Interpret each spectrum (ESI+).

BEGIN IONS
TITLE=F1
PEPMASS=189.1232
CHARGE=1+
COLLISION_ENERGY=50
44.0493 472 C2H6N+ loss of C6H11NO3
55.0542 188 C4H7+ loss of C4H10N2O3
56.0493 80 C3H6N+ loss of C5H11NO3
59.8917 72
68.0495 207 C4H6N+ loss of C4H11NO3
69.0700 89 C5H9+ loss of C3H8N2O3
72.0807 760 C4H10N+ loss of C4H7NO3
84.0807 140 C5H10N+ loss of C3H7NO3
86.0599 950 C4H8NO+ loss of C4H9NO2
86.0963 999 C5H12N+ loss of C3H5NO3
118.0863 68 C5H12NO2+ loss of C3H5NO
120.0806 118
126.0917 128 C7H12NO+ loss of CH5NO2
132.1019 79 C6H14NO2+ loss of C2H3NO
172.0972 141 C8H14NO3+ loss of NH3
END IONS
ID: C8H17N2O3+; most likely C8H16N2O3 as [M+H]+. No structure assigned. Confidence 0.94. Elutes at 556 s.

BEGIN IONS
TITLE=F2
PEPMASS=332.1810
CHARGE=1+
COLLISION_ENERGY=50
58.0650 408 C3H8N+
69.0699 72 C5H9+
72.0807 36
84.0442 125 C4H6NO+
84.0810 27
86.0964 659 C5H12N+
90.0553 73 C3H8NO2+
91.0541 999 C7H7+
102.0551 57 C4H8NO2+
129.1023 26
155.0826 25
201.0863 108 C8H13N2O4+ loss of C6H13NO2
213.2252 21
215.1392 64 C10H19N2O3+ loss of C4H7NO3
240.2688 287
275.1596 16
END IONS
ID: C14H26N3O6+; most likely C14H25N3O6 as [M+H]+. No structure assigned. Class: Polypeptides. Confidence 0.97. Elutes at 552 s.
Chance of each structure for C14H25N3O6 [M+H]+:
  Ile-Ala-Glu, CCC(C)C(N)C(=O)NC(C)C(=O)NC(CCC(=O)O)C(=O)O, p=27%
  Ala-Ile-Glu, CCC(C)C(NC(=O)C(C)N)C(=O)NC(CCC(=O)O)C(=O)O, p=13%
  none of these, p=60%

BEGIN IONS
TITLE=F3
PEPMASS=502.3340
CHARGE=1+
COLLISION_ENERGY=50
69.0698 145 C5H9+
70.0650 794 C4H8N+
74.0600 299 C3H8NO+
86.0963 999 C5H12N+
112.0868 152 C5H10N3+
115.0863 181 C5H11N2O+
116.0703 82 C5H10NO2+
158.0924 91 C6H12N3O2+
175.1189 272 C6H15N4O2+
187.1443 74 C9H19N2O2+
215.1388 73 C10H19N2O3+
241.1293 114 C10H17N4O3+
259.1393 67 C10H19N4O4+
271.1760 147 C12H23N4O3+
371.2405 72 C16H31N6O4+ loss of C6H13NO2
372.2237 76 C16H30N5O5+ loss of C6H14N2O
389.2508 768 C16H33N6O5+ loss of C6H11NO
502.3349 543 C22H44N7O6+ precursor
END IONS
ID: C22H44N7O6+; most likely C22H43N7O6 as [M+H]+. No structure assigned. Confidence 0.99. Elutes at 556 s.

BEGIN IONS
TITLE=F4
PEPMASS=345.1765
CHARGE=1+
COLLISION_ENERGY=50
56.0494 18
60.0558 15
70.0650 999 C4H8N+
72.0808 17
74.0601 97 C3H8NO+
77.0278 12
86.0970 11
112.0871 12
116.0711 34
127.0866 80 C6H11N2O+
131.0817 25
155.0811 47 C7H11N2O2+ loss of C7H14N2O4
158.0922 47 C6H12N3O2+ loss of C8H13NO4
159.0770 19
175.1190 29
187.1078 276 C8H15N2O3+ loss of C6H10N2O3
187.1288 20
244.1295 26
END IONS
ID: C14H25N4O6+; most likely C14H24N4O6 as [M+H]+. No structure assigned. Confidence 1.00. Elutes at 555 s.
Chance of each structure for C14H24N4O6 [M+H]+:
  CC(NC(=O)C1CCCN1C(=O)CNC(=O)C(N)C(C)O)C(=O)O (in silico), p=18%
  none of these, p=82%

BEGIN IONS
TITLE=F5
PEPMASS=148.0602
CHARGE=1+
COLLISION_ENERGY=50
41.0385 35
42.0137 17
44.0494 35
56.0494 147 C3H6N+ loss of C2H4O4
57.0335 58 C3H5O+ loss of C2H5NO3
84.0442 999 C4H6NO+ loss of CH2O2 + H2O
85.0282 16
101.0404 70
102.0548 182 C4H8NO2+ loss of CH2O2
130.0497 103 C5H8NO3+ loss of H2O
148.0603 37 C5H10NO4+ precursor
END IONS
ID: [M+H]+ of C5H9NO4: glutamic acid, NC(CCC(=O)O)C(=O)O. Confidence 0.91. Elutes at 552 s.
Chance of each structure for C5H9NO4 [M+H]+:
  glutamic acid, NC(CCC(=O)O)C(=O)O, p=91%
  none of these, p=9%

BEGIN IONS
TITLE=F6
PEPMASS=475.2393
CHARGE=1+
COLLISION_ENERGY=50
55.0541 112 C4H7+
70.0285 132 C3H4NO+
72.0807 999 C4H10N+
74.0237 68 C2H4NO2+
84.0442 358 C4H6NO+
86.0963 934 C5H12N+
88.0393 64 C3H6NO2+
102.0549 305 C4H8NO2+
130.0499 69 C5H8NO3+
132.1021 56 C6H14NO2+
182.0452 53 C8H8NO4+
197.1287 59 C10H17N2O2+
199.1804 138 C11H23N2O+
215.1022 107 C9H15N2O4+
217.0815 174 C8H13N2O5+
243.1347 83 C11H19N2O4+
245.0765 164 C9H13N2O6+
249.0723 87 C8H13N2O7+
END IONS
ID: Ion formula C20H35N4O9+; adduct and structure open. Confidence 1.00. Elutes at 556 s.

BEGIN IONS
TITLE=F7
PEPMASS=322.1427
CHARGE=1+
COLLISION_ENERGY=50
55.0542 46 C4H7+
56.0494 463 C3H6N+
72.0806 999 C4H10N+
74.0235 845 C2H4NO2+
74.0606 37
75.0263 286
84.0442 39
84.0810 71 C5H10N+
102.0549 154 C4H8NO2+
129.1021 667 C6H13N2O+ loss of C6H11NO4S
130.0499 49 C5H8NO3+ loss of C7H16N2O2S
130.8451 41
149.0262 203 C5H9O3S+ loss of C7H15N3O2
157.0974 46 C7H13N2O2+ loss of C5H11NO3S
166.0532 785 C5H12NO3S+ loss of C7H12N2O2
201.1226 45 C9H17N2O3+ loss of C3H7NO2S
228.9639 35
275.9939 38
END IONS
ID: C12H24N3O5S+; most likely C12H23N3O5S as [M+H]+. No structure assigned. Confidence 0.99. Elutes at 555 s.
Chance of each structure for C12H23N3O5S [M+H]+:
  CC(C)C(NC(=O)CN)C(=O)NC(CCS(C)=O)C(=O)O (in silico), p=11%
  CC(C)C(N)C(=O)NCC(=O)NC(CCS(C)=O)C(=O)O (in silico), p=3%
  none of these, p=86%

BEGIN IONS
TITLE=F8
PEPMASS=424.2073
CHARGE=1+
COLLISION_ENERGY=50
69.0697 109 C5H9+
84.0443 173 C4H6NO+
84.0808 14
86.0963 999 C5H12N+
102.0549 109 C4H8NO2+
119.0492 28
123.0444 32
136.0755 187 C8H10NO+
147.0434 13
165.0546 86 C9H9O3+
165.8175 12
182.0803 108 C9H12NO3+
202.0867 16
215.1391 111 C10H19N2O3+
243.1336 29
247.1071 77 C13H15N2O3+ loss of C7H15NO4
293.1141 54
344.0436 12
END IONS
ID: C20H30N3O7+; most likely C20H29N3O7 as [M+H]+. No structure assigned. Confidence 1.00. Elutes at 549 s.
Chance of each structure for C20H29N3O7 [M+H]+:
  Ile-Glu-Tyr, CCC(C)C(N)C(=O)NC(CCC(=O)O)C(=O)NC(Cc1ccc(O)cc1)C(=O)O, p=53%
  Leu-Glu-Tyr, CC(C)CC(N)C(=O)NC(CCC(=O)O)C(=O)NC(Cc1ccc(O)cc1)C(=O)O, p=5%
  none of these, p=42%

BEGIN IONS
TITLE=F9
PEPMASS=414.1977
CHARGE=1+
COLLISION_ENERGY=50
68.0491 37
70.0650 999 C4H8N+
84.0808 32
86.0600 309 C4H8NO+
127.0865 212 C6H11N2O+
139.0863 75 C7H11N2O+
141.1023 107 C7H13N2O+
143.0814 69 C6H11N2O2+
155.0816 97 C7H11N2O2+
167.0824 47
169.0975 86 C8H13N2O2+
171.0765 86 C7H11N2O3+
226.1191 41 C10H16N3O3+ loss of C7H12N2O4
244.1297 194 C10H18N3O4+ loss of C7H10N2O3
301.1517 56
336.6505 34
342.0028 34
END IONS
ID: C17H28N5O7+; most likely C17H27N5O7 as [M+H]+. No structure assigned. Confidence 0.99. Elutes at 553 s.
Chance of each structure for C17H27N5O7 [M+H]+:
  CC(NC(=O)C1CCCN1C(=O)CNC(=O)C1CC(O)CN1)C(=O)NCC(=O)O (in silico), p=17%
  none of these, p=83%

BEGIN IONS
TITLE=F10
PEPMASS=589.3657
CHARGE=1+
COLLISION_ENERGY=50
69.0698 86 C5H9+
70.0650 620 C4H8N+
74.0598 300 C3H8NO+
84.0441 59 C4H6NO+
86.0963 999 C5H12N+
87.0554 111 C3H7N2O+
112.0870 132 C5H10N3+
115.0866 179 C5H11N2O+
128.1070 141 C7H14NO+
173.1283 791 C8H17N2O2+
175.1191 108 C6H15N4O2+
201.1232 176 C9H17N2O3+
241.1296 140 C10H17N4O3+
259.1402 77 C10H19N4O4+
271.1767 105 C12H23N4O3+
372.2271 59
476.2823 838 C19H38N7O7+ loss of C6H11NO
589.3655 567 C25H49N8O8+ precursor
END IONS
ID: C25H49N8O8+; most likely C25H48N8O8 as [M+H]+. No structure assigned. Confidence 0.98. Elutes at 555 s.

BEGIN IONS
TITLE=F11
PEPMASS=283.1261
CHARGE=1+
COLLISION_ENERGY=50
56.0494 238 C3H6N+
57.0334 44 C3H5O+
58.0649 57 C3H8N+
74.0599 999 C3H8NO+
84.0443 51 C4H6NO+ loss of C7H14NNaO4
91.0544 43 C7H7+ loss of C4H13N2NaO5
95.0606 28
110.0711 155
119.0489 79 C8H7O+ loss of C3H13N2NaO4
123.0440 111 C7H7O2+ loss of C4H13N2NaO3
136.0755 333 C8H10NO+ loss of C3H10NNaO4
147.0446 46 C9H7O2+ loss of C2H13N2NaO3
152.0322 49 C5H7NNaO3+ loss of C6H13NO2
165.0546 225 C9H9O3+ loss of C2H11N2NaO2
170.0423 84 C5H9NNaO4+ loss of C6H11NO
182.0807 178 C9H12NO3+ loss of C2H8NNaO2
237.1246 39
283.1267 93 C11H20N2NaO5+ precursor
END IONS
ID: Ion formula C11H20N2NaO5+; adduct and structure open. Another ion of the same compound would help confirm this. Confidence 0.95. Elutes at 554 s.

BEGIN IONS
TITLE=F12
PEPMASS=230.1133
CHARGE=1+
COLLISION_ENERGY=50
68.0492 36
70.0650 999 C4H8N+ loss of C5H8N2O4
71.0490 127 C4H7O+ loss of C5H9N3O3
71.0684 87
90.0548 148 C3H8NO2+ loss of C6H8N2O2
95.0604 34
96.0806 24
97.0759 46 C5H9N2+ loss of C4H7NO4
99.0186 33
99.0440 22
113.0708 97 C5H9N2O+ loss of C4H7NO3
115.0864 105 C5H11N2O+ loss of C4H5NO3
139.0866 99 C7H11N2O+ loss of C2H5NO3
141.0657 106 C6H9N2O2+ loss of C3H7NO2
159.0761 121 C6H11N2O3+ loss of C3H5NO
184.1077 307 C8H14N3O2+ loss of CH2O2
212.1025 66 C9H14N3O3+ loss of H2O
230.1133 988 C9H16N3O4+ precursor
END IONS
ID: Ion formula C9H16N3O4+; adduct and structure open. Confidence 0.99. Elutes at 557 s.

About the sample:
Sample origin: Escherichia coli
Acquired on: Thermo Orbitrap Exploris 240
Time: 2 h
Material: culture supernatant
Strain: clinical isolate
Dose: 4x MIC
Title: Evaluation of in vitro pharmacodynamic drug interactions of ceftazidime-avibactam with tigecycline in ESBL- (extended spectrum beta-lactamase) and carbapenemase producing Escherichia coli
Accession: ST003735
